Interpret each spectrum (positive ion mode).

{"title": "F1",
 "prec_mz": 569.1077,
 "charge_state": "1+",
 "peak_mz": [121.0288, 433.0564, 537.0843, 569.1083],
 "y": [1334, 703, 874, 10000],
 "assignment": ["C7H5O2+", "C23H13O9+", "", "C31H21O11+ precursor"]}
Ion formula C31H21O11+; adduct and structure open. Confidence 0.96.
Ranked candidates for C31H20O11 [M+H]+: 13% COc1ccc(-c2oc3cc(O)cc(O)c3c(=O)c2O)cc1-c1c(O)cc(O)c2c(=O)cc(-c3ccc(O)cc3)oc12 | 87% other

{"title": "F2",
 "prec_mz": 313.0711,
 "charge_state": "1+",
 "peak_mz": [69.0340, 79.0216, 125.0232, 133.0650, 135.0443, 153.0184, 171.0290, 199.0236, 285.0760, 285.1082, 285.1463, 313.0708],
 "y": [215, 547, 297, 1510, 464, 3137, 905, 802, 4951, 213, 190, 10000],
 "assignment": ["C4H5O+", "", "C6H5O3+", "C9H9O+", "C8H7O2+", "C7H5O4+", "C7H7O5+", "C8H7O6+", "C16H13O5+ (CO lost)", "", "", "C17H13O6+ precursor"]}
C17H13O6+; most likely C17H12O6 as [M+H]+. No structure assigned. Likely class: Flavonoids. Confidence 0.96.

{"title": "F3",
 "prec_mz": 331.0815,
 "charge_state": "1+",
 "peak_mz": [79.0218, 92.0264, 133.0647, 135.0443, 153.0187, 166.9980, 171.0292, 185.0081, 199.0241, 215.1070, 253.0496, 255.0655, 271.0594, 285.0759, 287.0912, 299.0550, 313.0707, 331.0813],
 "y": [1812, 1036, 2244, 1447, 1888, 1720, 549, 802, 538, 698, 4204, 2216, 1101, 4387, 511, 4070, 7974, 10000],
 "assignment": ["", "C6H4O+•", "C9H9O+", "C8H7O2+", "C7H5O4+", "", "C7H7O5+", "C7H5O6+", "C8H7O6+", "C14H15O2+", "C15H9O4+ (C2H6O3 lost)", "C15H11O4+ (C2H4O3 lost)", "C15H11O5+ (C2H4O2 lost)", "C16H13O5+ (CH2O2 lost)", "C16H15O5+ (CO2 lost)", "C16H11O6+ (CH4O lost)", "C17H13O6+ (H2O lost)", "C17H15O7+ precursor"]}
Ion formula C17H15O7+; adduct and structure open. Confidence 0.99.

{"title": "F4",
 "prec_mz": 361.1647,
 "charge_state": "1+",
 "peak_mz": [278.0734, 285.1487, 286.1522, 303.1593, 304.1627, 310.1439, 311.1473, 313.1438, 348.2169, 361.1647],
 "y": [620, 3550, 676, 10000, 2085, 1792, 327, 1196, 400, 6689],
 "assignment": ["", "C18H21O3+ (C2H4O3 lost)", "", "C18H23O4+ (C2H2O2 lost)", "", "", "", "C19H21O4+ (CH4O2 lost)", "", "C20H25O6+ precursor"]}
Ion formula C20H25O6+; adduct and structure open. Confidence 0.92.

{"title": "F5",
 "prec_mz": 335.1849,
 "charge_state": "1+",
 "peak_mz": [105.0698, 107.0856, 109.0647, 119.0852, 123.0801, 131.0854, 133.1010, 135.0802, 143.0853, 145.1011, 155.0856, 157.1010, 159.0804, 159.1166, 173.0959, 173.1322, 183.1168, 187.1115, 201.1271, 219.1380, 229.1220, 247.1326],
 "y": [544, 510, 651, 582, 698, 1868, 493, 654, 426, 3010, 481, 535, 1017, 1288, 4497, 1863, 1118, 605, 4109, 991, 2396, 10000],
 "assignment": ["C8H9+", "C8H11+", "C7H9O+", "C9H11+", "C8H11O+", "C10H11+", "C10H13+", "C9H11O+", "C11H11+", "C11H13+", "C12H11+", "C12H13+", "C11H11O+", "C12H15+", "C12H13O+", "C13H17+", "C14H15+", "C13H15O+", "C14H17O+", "C14H19O2+", "C15H17O2+", "C15H19O3+ (C4H8O2 lost)"]}
Ion formula C19H27O5+; adduct and structure open. Confidence 1.00.

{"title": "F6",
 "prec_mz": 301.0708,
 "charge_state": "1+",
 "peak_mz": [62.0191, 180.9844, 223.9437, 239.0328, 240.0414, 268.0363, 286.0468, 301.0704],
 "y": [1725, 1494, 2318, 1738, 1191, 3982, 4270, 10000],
 "assignment": ["", "", "", "", "C14H8O4+•", "C15H8O5+•", "C15H10O6+•", "C16H13O6+ precursor"]}
Ion formula C16H13O6+; adduct and structure open. Likely class: Anthracenes. Confidence 1.00.

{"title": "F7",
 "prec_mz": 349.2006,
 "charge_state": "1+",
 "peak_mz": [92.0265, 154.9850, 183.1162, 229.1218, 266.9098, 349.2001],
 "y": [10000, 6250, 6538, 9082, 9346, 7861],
 "assignment": ["C6H4O+•", "", "C14H15+", "C15H17O2+", "", "C20H29O5+ precursor"]}
Ion formula C20H29O5+; adduct and structure open. Confidence 0.90.

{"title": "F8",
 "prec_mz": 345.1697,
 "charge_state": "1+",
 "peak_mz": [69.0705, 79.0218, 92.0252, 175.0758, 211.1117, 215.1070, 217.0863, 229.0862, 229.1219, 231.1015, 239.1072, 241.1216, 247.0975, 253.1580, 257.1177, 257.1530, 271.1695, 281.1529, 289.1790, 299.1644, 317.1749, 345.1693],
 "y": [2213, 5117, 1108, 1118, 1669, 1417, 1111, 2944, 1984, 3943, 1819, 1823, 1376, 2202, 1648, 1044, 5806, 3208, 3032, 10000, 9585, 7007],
 "assignment": ["C5H9+", "", "C6H4O+•", "C11H11O2+", "C15H15O+", "C14H15O2+", "C13H13O3+", "C14H13O3+", "C15H17O2+", "C14H15O3+", "C16H15O2+", "C16H17O2+", "C14H15O4+ (C6H10O lost)", "C18H21O+ (C2H4O4 lost)", "C16H17O3+ (C4H8O2 lost)", "C17H21O2+ (C3H4O3 lost)", "C18H23O2+ (C2H2O3 lost)", "C19H21O2+ (CH2O2 + H2O lost)", "C18H25O3+ (C2O2 lost)", "C19H23O3+ (CH2O2 lost)", "C19H25O4+ (CO lost)", "C20H25O5+ precursor"]}
Ion formula C20H25O5+; adduct and structure open. Confidence 1.00.
